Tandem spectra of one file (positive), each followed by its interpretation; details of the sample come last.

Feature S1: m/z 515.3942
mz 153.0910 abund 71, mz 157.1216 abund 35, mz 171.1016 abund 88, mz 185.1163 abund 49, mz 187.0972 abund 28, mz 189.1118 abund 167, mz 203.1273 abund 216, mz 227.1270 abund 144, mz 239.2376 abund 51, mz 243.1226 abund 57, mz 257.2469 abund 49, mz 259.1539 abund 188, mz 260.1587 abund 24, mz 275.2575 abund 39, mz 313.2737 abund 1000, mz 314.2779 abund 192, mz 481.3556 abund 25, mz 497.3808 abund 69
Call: Ion C29H55O7+, likely [M+H]+ of C29H54O7; structure open. Class: Glycerolipids. Estimated probability 1.00. It comes off at 11.0 min.
Ranked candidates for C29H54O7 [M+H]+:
- CCCCCCCCCCCCCCCC(=O)OCC(CO)OC(=O)CCCCCCCC(=O)OC (in silico) 9%
- CCCCCCCCCCCCCCCC(=O)OC(CO)COC(=O)CCCCCCCC(=O)OC (in silico) 7%
- none of these 84%

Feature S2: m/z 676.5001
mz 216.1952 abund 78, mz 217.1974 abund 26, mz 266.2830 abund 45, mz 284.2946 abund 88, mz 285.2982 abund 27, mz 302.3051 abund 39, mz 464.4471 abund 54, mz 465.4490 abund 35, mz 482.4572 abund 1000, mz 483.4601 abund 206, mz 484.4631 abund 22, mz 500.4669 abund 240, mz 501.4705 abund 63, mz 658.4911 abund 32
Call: Ion C36H70NO10+, likely [M+H]+ of C36H69NO10; structure open. Estimated probability 0.92. It comes off at 11.7 min.
Ranked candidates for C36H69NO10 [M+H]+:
- CCCCCCCCCCCCCCCC(O)C(COC1OC(C(=O)O)C(O)C(O)C1O)NC(=O)C(O)CCCCCCCCCC (in silico) 19%
- none of these 81%

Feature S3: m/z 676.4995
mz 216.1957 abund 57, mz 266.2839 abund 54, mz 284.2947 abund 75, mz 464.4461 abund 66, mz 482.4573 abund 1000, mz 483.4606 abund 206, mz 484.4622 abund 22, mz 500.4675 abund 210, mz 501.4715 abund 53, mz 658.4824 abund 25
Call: Ion C36H70NO10+, likely [M+H]+ of C36H69NO10; structure open. Estimated probability 0.91. It comes off at 11.7 min.
Ranked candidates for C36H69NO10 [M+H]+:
- CCCCCCCCCCCCCCCC(O)C(COC1OC(C(=O)O)C(O)C(O)C1O)NC(=O)C(O)CCCCCCCCCC (in silico) 22%
- none of these 78%

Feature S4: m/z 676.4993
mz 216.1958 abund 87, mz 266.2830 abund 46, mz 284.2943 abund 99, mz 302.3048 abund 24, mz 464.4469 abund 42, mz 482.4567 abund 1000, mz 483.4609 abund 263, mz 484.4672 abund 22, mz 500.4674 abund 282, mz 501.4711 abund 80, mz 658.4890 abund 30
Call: Ion C36H70NO10+, likely [M+H]+ of C36H69NO10; structure open. Estimated probability 0.92. It comes off at 11.6 min.
Ranked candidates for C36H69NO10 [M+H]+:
- CCCCCCCCCCCCCCCC(O)C(COC1OC(C(=O)O)C(O)C(O)C1O)NC(=O)C(O)CCCCCCCCCC (in silico) 19%
- none of these 81%

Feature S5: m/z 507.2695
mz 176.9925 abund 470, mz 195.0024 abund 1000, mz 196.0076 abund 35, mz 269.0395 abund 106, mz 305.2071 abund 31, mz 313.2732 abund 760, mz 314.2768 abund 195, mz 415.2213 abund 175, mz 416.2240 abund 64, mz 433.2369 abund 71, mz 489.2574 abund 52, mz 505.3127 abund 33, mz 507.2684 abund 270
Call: Lipid LPG 16:0 (C22H45O9P, [M+Na]+); chains and positions are not fixed. Estimated probability 0.91. It comes off at 10.1 min.

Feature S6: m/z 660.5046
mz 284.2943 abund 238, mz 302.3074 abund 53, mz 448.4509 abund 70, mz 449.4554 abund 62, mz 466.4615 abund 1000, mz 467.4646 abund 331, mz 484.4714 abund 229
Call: Ion C36H70NO9+, likely [M+H]+ of C36H69NO9; structure open. Class: Sphingolipids. Estimated probability 0.93. It comes off at 11.7 min.
Ranked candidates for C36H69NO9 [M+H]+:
- CCCCCCCCCCCCCCCC(O)C(COC1OC(C(=O)O)C(O)C(O)C1O)NC(=O)CCCCCCCCCCC (in silico) 20%
- none of these 80%

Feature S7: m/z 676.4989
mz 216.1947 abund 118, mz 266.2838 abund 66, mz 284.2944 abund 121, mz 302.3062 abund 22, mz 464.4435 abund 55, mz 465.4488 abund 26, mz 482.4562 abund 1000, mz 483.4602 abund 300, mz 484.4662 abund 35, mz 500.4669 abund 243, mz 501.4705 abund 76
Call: Ion C36H70NO10+, likely [M+H]+ of C36H69NO10; structure open. Estimated probability 0.92. It comes off at 11.8 min.
Ranked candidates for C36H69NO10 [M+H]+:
- CCCCCCCCCCCCCCCC(O)C(COC1OC(C(=O)O)C(O)C(O)C1O)NC(=O)C(O)CCCCCCCCCC (in silico) 19%
- none of these 81%

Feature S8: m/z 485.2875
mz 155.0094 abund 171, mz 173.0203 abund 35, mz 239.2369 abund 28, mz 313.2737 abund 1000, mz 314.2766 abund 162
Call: [M+H]+ of LPG 16:0, C22H45O9P; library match, given at the level the spectrum supports. The spectrum gives chain length, not branching or attachment site. It comes off at 10.2 min.

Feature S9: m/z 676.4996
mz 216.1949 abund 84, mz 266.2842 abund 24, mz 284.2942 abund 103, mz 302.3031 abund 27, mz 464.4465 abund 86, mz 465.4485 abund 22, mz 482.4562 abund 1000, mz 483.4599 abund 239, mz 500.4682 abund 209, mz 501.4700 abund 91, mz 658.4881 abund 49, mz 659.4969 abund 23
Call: Ion C36H70NO10+, likely [M+H]+ of C36H69NO10; structure open. Estimated probability 0.91. It comes off at 11.8 min.
Ranked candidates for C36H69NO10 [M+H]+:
- CCCCCCCCCCCCCCCC(O)C(COC1OC(C(=O)O)C(O)C(O)C1O)NC(=O)C(O)CCCCCCCCCC (in silico) 22%
- none of these 78%

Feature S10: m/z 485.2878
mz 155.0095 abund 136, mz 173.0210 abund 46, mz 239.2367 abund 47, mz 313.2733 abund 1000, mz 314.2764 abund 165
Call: Lipid LPG 16:0 (C22H45O9P, [M+H]+), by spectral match. It comes off at 10.1 min.

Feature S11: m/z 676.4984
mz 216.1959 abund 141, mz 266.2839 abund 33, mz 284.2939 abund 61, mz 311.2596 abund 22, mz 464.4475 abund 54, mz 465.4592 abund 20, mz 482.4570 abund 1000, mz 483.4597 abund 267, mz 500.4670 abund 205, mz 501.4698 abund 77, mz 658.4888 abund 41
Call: Ion C36H70NO10+, likely [M+H]+ of C36H69NO10; structure open. Estimated probability 0.91. It comes off at 11.8 min.
Ranked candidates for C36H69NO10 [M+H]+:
- CCCCCCCCCCCCCCCC(O)C(COC1OC(C(=O)O)C(O)C(O)C1O)NC(=O)C(O)CCCCCCCCCC (in silico) 22%
- none of these 78%

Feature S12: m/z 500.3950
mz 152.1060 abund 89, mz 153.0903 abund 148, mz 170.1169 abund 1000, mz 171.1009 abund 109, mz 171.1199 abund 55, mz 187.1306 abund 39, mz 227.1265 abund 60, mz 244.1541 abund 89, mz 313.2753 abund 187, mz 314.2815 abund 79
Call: Ion C28H54NO6+, likely [M+H]+ of C28H53NO6; structure open. Class: Glycerolipids. Estimated probability 0.99. It comes off at 10.9 min.
Ranked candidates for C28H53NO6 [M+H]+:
- CCCCCCCCCCCCCCCC(=O)OC(CO)COC(=O)CCCCCCCC(N)=O (in silico) 4%
- CCCCCCCCCCCCCCCC(=O)OCC(O)COC(=O)CCCCCCCC(N)=O (in silico) 4%
- CCCCCCCCCCCCCCCC(=O)OCC(CO)OC(=O)CCCCCCCC(N)=O (in silico) 3%
- none of these 89%

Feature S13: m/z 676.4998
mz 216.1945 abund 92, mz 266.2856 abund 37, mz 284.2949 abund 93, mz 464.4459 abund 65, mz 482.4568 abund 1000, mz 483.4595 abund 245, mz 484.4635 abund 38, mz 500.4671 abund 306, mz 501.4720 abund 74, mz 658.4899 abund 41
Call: Ion C36H70NO10+, likely [M+H]+ of C36H69NO10; structure open. Estimated probability 0.92. It comes off at 11.7 min.
Ranked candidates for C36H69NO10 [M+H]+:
- CCCCCCCCCCCCCCCC(O)C(COC1OC(C(=O)O)C(O)C(O)C1O)NC(=O)C(O)CCCCCCCCCC (in silico) 19%
- none of these 81%

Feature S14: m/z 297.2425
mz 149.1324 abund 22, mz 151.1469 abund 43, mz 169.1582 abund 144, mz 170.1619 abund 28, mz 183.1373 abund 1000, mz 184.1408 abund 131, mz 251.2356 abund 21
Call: The ion is C18H33O3+. Estimated probability 0.96. It comes off at 9.8 min.

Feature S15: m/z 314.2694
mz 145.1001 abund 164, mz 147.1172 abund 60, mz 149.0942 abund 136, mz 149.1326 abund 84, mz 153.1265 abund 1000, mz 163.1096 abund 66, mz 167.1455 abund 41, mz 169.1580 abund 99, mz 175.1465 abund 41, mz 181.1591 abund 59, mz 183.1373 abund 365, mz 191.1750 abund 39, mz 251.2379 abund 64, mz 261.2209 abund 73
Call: The ion is C18H36NO3+. Estimated probability 0.99. It comes off at 9.9 min.

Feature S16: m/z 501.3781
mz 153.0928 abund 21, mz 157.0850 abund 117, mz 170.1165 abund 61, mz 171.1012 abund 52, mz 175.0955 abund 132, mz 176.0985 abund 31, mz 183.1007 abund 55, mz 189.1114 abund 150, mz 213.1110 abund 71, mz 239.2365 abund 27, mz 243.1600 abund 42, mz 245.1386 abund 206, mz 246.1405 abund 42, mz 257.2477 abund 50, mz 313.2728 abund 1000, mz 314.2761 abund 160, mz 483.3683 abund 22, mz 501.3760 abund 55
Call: Ion C28H53O7+; neutral C28H52O7, RDBE 3; structure open. It comes off at 10.8 min.

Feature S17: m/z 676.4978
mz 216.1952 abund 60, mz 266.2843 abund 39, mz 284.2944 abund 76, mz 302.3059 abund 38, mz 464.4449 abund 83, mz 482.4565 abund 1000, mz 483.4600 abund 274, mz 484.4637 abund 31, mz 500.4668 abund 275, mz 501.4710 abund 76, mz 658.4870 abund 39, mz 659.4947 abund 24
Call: Ion C36H70NO10+, likely [M+H]+ of C36H69NO10; structure open. Estimated probability 0.91. It comes off at 11.7 min.
Ranked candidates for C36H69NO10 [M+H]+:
- CCCCCCCCCCCCCCCC(O)C(COC1OC(C(=O)O)C(O)C(O)C1O)NC(=O)C(O)CCCCCCCCCC (in silico) 22%
- none of these 78%

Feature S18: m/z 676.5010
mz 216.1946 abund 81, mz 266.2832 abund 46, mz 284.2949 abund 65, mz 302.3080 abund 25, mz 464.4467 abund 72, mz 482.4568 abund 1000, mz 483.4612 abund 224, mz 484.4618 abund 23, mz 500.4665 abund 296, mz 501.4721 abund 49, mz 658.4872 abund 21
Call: Ion C36H70NO10+, likely [M+H]+ of C36H69NO10; structure open. Estimated probability 0.91. It comes off at 11.6 min.
Ranked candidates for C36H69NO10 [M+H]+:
- CCCCCCCCCCCCCCCC(O)C(COC1OC(C(=O)O)C(O)C(O)C1O)NC(=O)C(O)CCCCCCCCCC (in silico) 22%
- none of these 78%

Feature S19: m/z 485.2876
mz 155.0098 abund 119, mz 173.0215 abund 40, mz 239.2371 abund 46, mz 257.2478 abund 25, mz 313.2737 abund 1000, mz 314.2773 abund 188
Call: [M+H]+ of LPG 16:0, C22H45O9P; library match, given at the level the spectrum supports. The spectrum gives chain length, not branching or attachment site. It comes off at 10.1 min.

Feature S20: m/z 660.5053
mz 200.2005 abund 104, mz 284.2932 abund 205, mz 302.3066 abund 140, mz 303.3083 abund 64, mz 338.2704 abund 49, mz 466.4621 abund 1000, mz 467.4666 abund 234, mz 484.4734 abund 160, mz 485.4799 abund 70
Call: Ion C36H70NO9+, likely [M+H]+ of C36H69NO9; structure open. Estimated probability 0.94. It comes off at 11.7 min.
Ranked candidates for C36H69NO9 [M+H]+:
- CCCCCCCCCCCCCCCC(O)C(COC1OC(C(=O)O)C(O)C(O)C1O)NC(=O)CCCCCCCCCCC (in silico) 20%
- none of these 80%

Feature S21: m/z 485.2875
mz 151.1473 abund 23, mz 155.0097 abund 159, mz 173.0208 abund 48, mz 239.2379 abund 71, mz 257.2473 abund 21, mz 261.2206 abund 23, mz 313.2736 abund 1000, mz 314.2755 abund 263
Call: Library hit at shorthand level: LPG 16:0 | C22H45O9P | [M+H]+. It comes off at 10.3 min.

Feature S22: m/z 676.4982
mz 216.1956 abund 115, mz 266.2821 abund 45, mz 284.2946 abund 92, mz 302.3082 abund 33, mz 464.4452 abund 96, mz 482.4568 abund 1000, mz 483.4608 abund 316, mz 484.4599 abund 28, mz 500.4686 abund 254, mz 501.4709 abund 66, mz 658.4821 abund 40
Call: Ion C36H70NO10+, likely [M+H]+ of C36H69NO10; structure open. Estimated probability 0.92. It comes off at 11.9 min.
Ranked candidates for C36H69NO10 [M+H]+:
- CCCCCCCCCCCCCCCC(O)C(COC1OC(C(=O)O)C(O)C(O)C1O)NC(=O)C(O)CCCCCCCCCC (in silico) 19%
- none of these 81%

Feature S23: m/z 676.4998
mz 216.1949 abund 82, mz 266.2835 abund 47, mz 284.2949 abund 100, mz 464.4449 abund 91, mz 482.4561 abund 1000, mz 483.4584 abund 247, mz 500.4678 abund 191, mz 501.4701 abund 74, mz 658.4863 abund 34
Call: Ion C36H70NO10+, likely [M+H]+ of C36H69NO10; structure open. Estimated probability 0.92. It comes off at 11.7 min.
Ranked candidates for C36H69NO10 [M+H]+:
- CCCCCCCCCCCCCCCC(O)C(COC1OC(C(=O)O)C(O)C(O)C1O)NC(=O)C(O)CCCCCCCCCC (in silico) 19%
- none of these 81%

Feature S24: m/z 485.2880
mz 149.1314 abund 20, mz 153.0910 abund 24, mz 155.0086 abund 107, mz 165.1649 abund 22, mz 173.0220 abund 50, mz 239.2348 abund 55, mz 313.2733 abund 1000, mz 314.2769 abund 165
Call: Lipid LPG 16:0 (C22H45O9P, [M+H]+), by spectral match. The spectrum gives chain length, not branching or attachment site. It comes off at 10.3 min.

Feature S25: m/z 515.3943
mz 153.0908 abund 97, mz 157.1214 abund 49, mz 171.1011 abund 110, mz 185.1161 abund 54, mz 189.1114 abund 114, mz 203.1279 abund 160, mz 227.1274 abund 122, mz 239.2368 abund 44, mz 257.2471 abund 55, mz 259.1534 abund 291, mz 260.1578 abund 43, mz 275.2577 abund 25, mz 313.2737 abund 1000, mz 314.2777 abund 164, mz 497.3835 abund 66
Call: Ion C29H55O7+, likely [M+H]+ of C29H54O7; structure open. Class: Glycerolipids. Estimated probability 1.00. It comes off at 10.9 min.
Ranked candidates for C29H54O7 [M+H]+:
- CCCCCCCCCCCCCCCC(=O)OCC(CO)OC(=O)CCCCCCCC(=O)OC (in silico) 9%
- CCCCCCCCCCCCCCCC(=O)OC(CO)COC(=O)CCCCCCCC(=O)OC (in silico) 7%
- none of these 84%

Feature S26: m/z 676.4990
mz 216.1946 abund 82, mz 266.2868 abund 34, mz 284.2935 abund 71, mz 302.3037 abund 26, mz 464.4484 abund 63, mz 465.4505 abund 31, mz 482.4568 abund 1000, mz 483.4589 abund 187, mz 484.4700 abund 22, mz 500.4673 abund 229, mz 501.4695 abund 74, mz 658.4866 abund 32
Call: Ion C36H70NO10+, likely [M+H]+ of C36H69NO10; structure open. Estimated probability 0.92. It comes off at 11.8 min.
Ranked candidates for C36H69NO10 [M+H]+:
- CCCCCCCCCCCCCCCC(O)C(COC1OC(C(=O)O)C(O)C(O)C1O)NC(=O)C(O)CCCCCCCCCC (in silico) 19%
- none of these 81%

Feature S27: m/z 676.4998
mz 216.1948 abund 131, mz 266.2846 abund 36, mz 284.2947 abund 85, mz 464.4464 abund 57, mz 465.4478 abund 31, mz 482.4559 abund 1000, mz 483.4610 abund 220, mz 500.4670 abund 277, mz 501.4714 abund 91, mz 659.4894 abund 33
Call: Ion C36H70NO10+, likely [M+H]+ of C36H69NO10; structure open. Estimated probability 0.92. It comes off at 11.8 min.
Ranked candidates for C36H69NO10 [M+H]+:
- CCCCCCCCCCCCCCCC(O)C(COC1OC(C(=O)O)C(O)C(O)C1O)NC(=O)C(O)CCCCCCCCCC (in silico) 19%
- none of these 81%

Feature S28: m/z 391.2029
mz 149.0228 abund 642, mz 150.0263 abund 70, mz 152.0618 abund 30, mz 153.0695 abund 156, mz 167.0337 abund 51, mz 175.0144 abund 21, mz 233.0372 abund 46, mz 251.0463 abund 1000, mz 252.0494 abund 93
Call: [M+H]+ of C22H31O4P. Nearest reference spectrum Isodecyl diphenyl phosphate, CC(C)CCCCCCCOP(=O)(Oc1ccccc1)Oc1ccccc1; the fit is partial, so an isomer is as likely. It comes off at 10.8 min.

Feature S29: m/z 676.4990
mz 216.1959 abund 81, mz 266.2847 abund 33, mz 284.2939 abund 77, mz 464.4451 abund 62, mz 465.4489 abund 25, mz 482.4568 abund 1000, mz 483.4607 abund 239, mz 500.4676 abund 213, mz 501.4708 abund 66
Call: Ion C36H70NO10+, likely [M+H]+ of C36H69NO10; structure open. Estimated probability 0.91. It comes off at 11.7 min.
Ranked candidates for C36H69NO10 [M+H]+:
- CCCCCCCCCCCCCCCC(O)C(COC1OC(C(=O)O)C(O)C(O)C1O)NC(=O)C(O)CCCCCCCCCC (in silico) 19%
- none of these 81%

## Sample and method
Organism or sample type: Synechococcus sp.
Mass spectrometer: maXis
Material: algae extract only (Synechococcus)
Extract: PPL solid phase extract in 50% methanol
Method: positive mode, MS2, maXis
Project: DOM LCMS Interlab Ring Trial - Lab 10
